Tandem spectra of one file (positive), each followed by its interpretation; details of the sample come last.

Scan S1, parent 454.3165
275.1855:11[C14H27O5+] 271.1905:40[C15H27O4+] 199.1329:100[C11H19O3+] 163.0753:13[C10H11O2+] 149.1330:7[C11H17+] 149.0599:58[C9H9O2+] 121.1012:7[C9H13+] 119.0856:42[C9H11+] 109.1013:12[C8H13+] 107.0855:6[C8H11+] 105.0336:23[C7H5O+] 95.0857:7[C7H11+] 89.0599:11 85.0649:6[C5H9O+]
Call: Tentative composition C25H44NO6+. Retention time: 647 s.

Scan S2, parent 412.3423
367.2848:22[C22H39O4+] 239.1644:23[C14H23O3+] 223.1695:28[C14H23O2+] 221.1540:70[C14H21O2+] 203.1432:21[C14H19O+] 185.1329:11[C14H17+] 161.1325:7[C12H17+] 145.1014:7[C11H13+] 121.1013:23[C9H13+] 119.0857:8[C9H11+] 113.0598:72[C6H9O2+] 109.1015:8[C8H13+] 97.0649:34[C6H9O+] 95.0493:100[C6H7O+]
Call: Composition C24H46NO4+; not identified further. Retention time: 654 s.

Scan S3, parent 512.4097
418.3676:8[C27H48NO2+] 248.1647:41[C15H22NO2+] 154.1227:100[C9H16NO+] 137.0962:5[C9H13O+] 136.1124:2 119.0856:2 109.1013:14[C8H13+]
Call: Composition C33H54NO3+; not identified further. Retention time: 745 s.

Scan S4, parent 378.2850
297.2065:27[C17H29O4+] 259.1542:13 229.1433:25 185.0810:62[C9H13O4+] 161.0810:27[C7H13O4+] 143.0704:25[C7H11O3+] 129.0546:16[C6H9O3+] 129.0183:100[C5H5O4+] 127.0754:12[C7H11O2+] 115.0756:21[C6H11O2+] 111.0442:36[C6H7O2+] 99.0441:11[C5H7O2+] 95.0857:16[C7H11+] 81.0701:11[C6H9+]
Call: Ion C19H40NO6+, likely [M+NH4]+ of C19H36O6; structure open. Retention time: 640 s.

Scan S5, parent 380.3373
363.3109:14[C20H43O5+] 287.2584:10[C17H35O3+] 229.2165:16 195.1228:16[C8H19O5+] 147.1018:4 133.0860:8 131.1068:16[C7H15O2+] 107.0704:3 89.0598:100 87.0442:8[C4H7O2+] 85.1014:25[C6H13+] 83.0857:5[C6H11+]
Call: [M+NH4]+ of C20H42O5: 3,6,9,12-Tetraoxatetracosan-1-ol, CCCCCCCCCCCCOCCOCCOCCOCCO, or an isomer much like it. Likely class: Organooxygen compounds. Retention time: 653 s.
Chance of each structure for C20H42O5 [M+NH4]+: 3,6,9,12-Tetraoxatetracosan-1-ol, CCCCCCCCCCCCOCCOCCOCCOCCO (33%); CCCCCCCCCCOCCOCCOCC(C)OCC(C)O (in silico) (7%); none of these (60%)

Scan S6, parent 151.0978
151.0978:100[C7H11N4+ precursor] 134.0713:19[C7H8N3+] 124.0870:16[C6H10N3+] 122.0712:4[C6H8N3+] 111.0791:80 110.0714:53[C5H8N3+] 109.0761:9[C6H9N2+] 107.0605:2 97.0760:2 93.0448:7[C5H5N2+] 84.0558:3 83.0606:8[C4H7N2+] 82.0653:2 81.0449:7[C4H5N2+]
Call: Composition C7H11N4+; not identified further. Retention time: 765 s.

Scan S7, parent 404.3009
229.1800:14[C13H25O3+] 201.1487:100[C11H21O3+] 183.1378:4 169.1222:12[C10H17O2+] 151.1116:7[C10H15O+] 145.1221:5[C8H17O2+] 141.1278:5[C9H17O+] 133.1013:9[C10H13+] 123.1169:4 111.0442:3 109.1011:9[C8H13+] 107.0858:3 95.0856:4[C7H11+] 81.0703:3
Call: Ion C21H42NO6+, likely [M+NH4]+ of C21H38O6; structure open. Retention time: 661 s.

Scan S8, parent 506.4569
506.4572:25[C32H60NO3+ precursor] 474.4319:5[C31H56NO2+] 457.4072:2 186.1490:100[C10H20NO2+] 154.1228:52[C9H16NO+] 137.0963:3 119.0855:3 109.1013:10[C8H13+] 95.0857:4
Call: Composition C32H60NO3+; not identified further. Retention time: 707 s.

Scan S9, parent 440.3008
275.1855:3 213.1485:13[C12H21O3+] 199.1330:100[C11H19O3+] 186.1490:6[C10H20NO2+] 173.1174:2 154.1228:3 149.0962:8[C10H13O+] 149.0600:10[C9H9O2+] 121.1013:8[C9H13+] 109.1013:8[C8H13+] 103.0754:4 95.0857:3
Call: Tentative composition C24H42NO6+. Retention time: 649 s.

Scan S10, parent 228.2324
228.2325:100[C14H30NO+ precursor] 193.1587:19 175.1484:53 163.9654:22 133.1012:18 119.9756:13 119.0859:16 109.1013:42[C8H13+] 100.1122:12[C6H14N+] 97.1014:20[C7H13+] 95.0856:66[C7H11+] 93.0700:10[C7H9+] 83.0858:27[C6H11+] 81.0702:28[C6H9+]
Call: Ion C14H30NO+, likely [M+H]+ of C14H29NO; structure open. Retention time: 650 s.
Chance of each structure for C14H29NO [M+H]+: 2-aminotetradec-3-en-1-ol, CCCCCCCCCCC=CC(N)CO (26%); none of these (74%)

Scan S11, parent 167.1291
167.1290:11[C8H15N4+ precursor] 150.1027:11[C8H12N3+] 126.1022:3 126.0863:4 125.0822:100[C5H9N4+] 124.0869:3 111.0916:2 111.0205:2 109.0761:6[C6H9N2+]
Call: Composition C8H15N4+; not identified further. Retention time: 771 s.

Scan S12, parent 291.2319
291.2288:11[C19H31O2+ precursor] 273.2213:22[C19H29O+] 255.2110:47[C19H27+] 231.2108:7[C17H27+] 215.1798:10[C16H23+] 199.1482:19 173.1327:6[C13H17+] 171.1171:6 135.1171:8[C10H15+] 133.1013:5[C10H13+] 113.0598:36[C6H9O2+] 109.1013:5[C8H13+] 95.0855:5[C7H11+] 85.0650:100[C5H9O+]
Call: Composition C19H31O2+; not identified further. Retention time: 650 s.

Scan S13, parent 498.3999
481.3751:5[C25H53O8+] 327.2015:16[C14H31O8+] 229.2154:12[C14H29O2+] 221.1178:5[C13H17O3+] 207.1015:7[C12H15O3+] 195.1229:7[C8H19O5+] 177.1124:16[C8H17O4+] 133.0859:38[C6H13O3+] 131.1066:14[C7H15O2+] 109.1012:5[C8H13+] 105.0337:8[C7H5O+] 89.0598:100[C4H9O2+] 87.0442:7[C4H7O2+] 85.1013:17[C6H13+]
Call: Ion C25H56NO8+, likely [M+NH4]+ of C25H52O8; structure open. Likely class: Organooxygen compounds. Retention time: 637 s.
Chance of each structure for C25H52O8 [M+NH4]+: CCCCCCCCCCCOCCOCCOCCOCCOCCOCCOCCO (37%); none of these (63%)

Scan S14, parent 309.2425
277.2166:100[C18H29O2+] 259.2421:25 161.1326:23[C12H17+] 153.0911:16[C9H13O2+] 151.1121:21[C10H15O+] 149.1328:22[C11H17+] 123.1168:16[C9H15+] 121.1012:19[C9H13+] 119.0856:18[C9H11+] 109.1013:25[C8H13+] 107.0857:28[C8H11+] 95.0857:33[C7H11+] 93.0699:26[C7H9+] 81.0702:31[C6H9+]
Call: Composition C19H33O3+; not identified further. Likely class: Fatty Acyls. Retention time: 663 s.

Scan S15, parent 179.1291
179.1290:35[C9H15N4+ precursor] 162.1029:12[C9H12N3+] 161.0826:8 138.1026:16[C7H12N3+] 138.0668:6 137.0823:100[C6H9N4+] 136.0871:10[C7H10N3+] 122.0714:8[C6H8N3+] 120.0559:6[C6H6N3+] 111.0916:6[C6H11N2+] 110.0713:7[C5H8N3+] 97.0762:8[C5H9N2+] 95.0605:23[C5H7N2+] 81.0450:11[C4H5N2+]
Call: Composition C9H15N4+; not identified further. Retention time: 783 s.

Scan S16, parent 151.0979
151.0979:100[C7H11N4+ precursor] 134.0714:20[C7H8N3+] 124.0871:15[C6H10N3+] 122.0714:4[C6H8N3+] 111.0792:83 110.0715:49[C5H8N3+] 109.0762:9[C6H9N2+] 107.0604:2 97.0763:2 93.0448:7[C5H5N2+] 84.0559:3 83.0606:8[C4H7N2+] 82.0654:2 81.0450:6[C4H5N2+]
Call: Composition C7H11N4+; not identified further. Retention time: 722 s.

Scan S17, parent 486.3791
315.2168:74[C17H31O5+] 283.1907:100[C16H27O4+] 265.1798:13[C16H25O3+] 237.1849:20[C15H25O2+] 171.1381:67[C10H19O2+] 153.1275:64[C10H17O+] 135.1170:30[C10H15+] 131.0703:10[C6H11O3+] 113.0597:37[C6H9O2+] 107.0855:5[C8H11+] 95.0855:9[C7H11+] 95.0491:7[C6H7O+] 85.0650:11[C5H9O+] 81.0701:10[C6H9+]
Call: Ion C27H52NO6+, likely [M+NH4]+ of C27H48O6; structure open. Retention time: 706 s.

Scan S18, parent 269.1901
269.1902:100[C19H25O+ precursor] 251.1789:4[C19H23+] 227.1433:5[C16H19O+] 213.1278:11[C15H17O+] 209.1327:3[C16H17+] 199.1115:3[C14H15O+] 175.1117:6[C12H15O+] 147.0804:3[C10H11O+] 135.1170:3[C10H15+] 133.1014:7[C10H13+] 121.1011:4[C9H13+] 107.0855:3[C8H11+] 95.0856:10[C7H11+] 81.0700:2[C6H9+]
Call: Composition C19H25O+; not identified further. Retention time: 655 s.

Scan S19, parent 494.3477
383.2797:21[C22H39O5+] 229.1801:100[C13H25O3+] 155.1432:2 117.0548:2 109.1015:4 85.1013:12[C6H13+]
Call: Precursor ion composition C28H48NO6+; no structure assigned. Retention time: 687 s.

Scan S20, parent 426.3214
385.1790:18 280.2638:63[C18H34NO+] 263.2369:53[C18H31O+] 245.2265:39[C18H29+] 223.1328:39[C13H19O3+] 186.1490:100[C10H20NO2+] 154.1227:58[C9H16NO+] 133.1014:18[C10H13+] 123.1170:17[C9H15+] 121.1013:22[C9H13+] 109.1012:44[C8H13+] 95.0856:48[C7H11+] 93.0699:16[C7H9+] 81.0701:37[C6H9+]
Call: Composition C24H44NO5+; not identified further. Retention time: 640 s.

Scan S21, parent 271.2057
271.2057:100[C19H27O+ precursor] 253.1955:30[C19H25+] 225.1638:12[C17H21+] 215.1431:6[C15H19O+] 211.1483:7[C16H19+] 197.1323:11[C15H17+] 187.1120:20[C13H15O+] 183.1171:16[C14H15+] 169.1017:6[C13H13+] 155.0859:12[C12H11+] 145.1012:5[C11H13+] 109.1012:8[C8H13+] 95.0855:7[C7H11+] 81.0700:5[C6H9+]
Call: Composition C19H27O+; not identified further. Retention time: 662 s.

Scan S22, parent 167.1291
167.1290:12[C8H15N4+ precursor] 150.1026:12[C8H12N3+] 126.1024:3 126.0861:6 125.0822:100[C5H9N4+] 124.0870:4 111.0916:3 109.0761:6[C6H9N2+]
Call: Composition C8H15N4+; not identified further. Retention time: 749 s.

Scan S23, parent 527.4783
480.8322:2 450.3951:20[C28H52NO3+] 418.3700:5 364.9012:2 282.2786:3 232.2406:2 214.1809:4 186.1490:100[C10H20NO2+] 154.1228:33[C9H16NO+] 137.0960:5[C9H13O+] 119.0862:2 109.1013:5[C8H13+]
Call: Tentative composition C31H63N2O4+. Retention time: 728 s.

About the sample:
Source given for the study: environmental samples
MS platform: Q Exactive
This injection: setting: coral reef; material: reef water dissolved organic matter
Data set: Moorea2021 Diel PearlJam Recharge
Keywords: Coral reefs, DOM
Accession: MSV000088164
